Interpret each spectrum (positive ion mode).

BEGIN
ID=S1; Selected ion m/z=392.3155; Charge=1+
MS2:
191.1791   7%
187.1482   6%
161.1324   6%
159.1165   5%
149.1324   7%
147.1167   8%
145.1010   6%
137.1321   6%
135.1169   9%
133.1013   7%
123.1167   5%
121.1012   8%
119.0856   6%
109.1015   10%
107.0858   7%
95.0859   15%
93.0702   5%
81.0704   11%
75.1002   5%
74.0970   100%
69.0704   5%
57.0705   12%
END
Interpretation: Fragment formulas: 95.0859 C7H11+, 57.0705 C4H9+. The ion is C24H42NO3+. (p = 0.98). RT 9.1 min.

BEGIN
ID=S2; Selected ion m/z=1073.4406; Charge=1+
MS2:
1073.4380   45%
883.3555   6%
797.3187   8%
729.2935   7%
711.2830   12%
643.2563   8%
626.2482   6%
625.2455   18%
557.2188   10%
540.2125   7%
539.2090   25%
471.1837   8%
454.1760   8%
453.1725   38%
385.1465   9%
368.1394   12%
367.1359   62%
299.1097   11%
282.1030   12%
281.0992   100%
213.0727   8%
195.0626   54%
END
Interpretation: Fragments: 367.1359 C16H24NaO8+, 281.0992 C12H18NaO6+, 195.0626 C8H12NaO4+. Ion C48H74NaO25+, likely [M+Na]+ of C48H74O25; structure open. Likely class: Carboxylic acids and derivatives. (p = 0.92). RT 9.1 min.
Structure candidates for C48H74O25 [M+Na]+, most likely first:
- CC(O)CC(=O)OC(C)CC(=O)OC(C)CC(=O)OC(C)CC(=O)OC(C)CC(=O)OC(C)CC(=O)OC(C)CC(=O)OC(C)CC(=O)OC(C)CC(=O)OC(C)CC(=O)OC(C)CC(=O)OC(C)CC(=O)O (in silico) (0.22)
- other (0.78)

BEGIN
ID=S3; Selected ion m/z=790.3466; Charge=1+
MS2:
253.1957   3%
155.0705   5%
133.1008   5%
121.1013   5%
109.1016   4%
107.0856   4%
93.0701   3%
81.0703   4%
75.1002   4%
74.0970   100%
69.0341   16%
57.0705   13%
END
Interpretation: No confident match or formula. RT 9.1 min.

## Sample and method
Source given for the study: environmental samples
Mass spectrometer: Q Exactive HF
Preparation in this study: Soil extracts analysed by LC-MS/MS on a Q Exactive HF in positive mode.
This injection: method: positive mode LC-MS/MS, Q Exactive HF; setting: forest; material: forest soil
Study: Tuebingen Forest Soil Meta-Metabolome
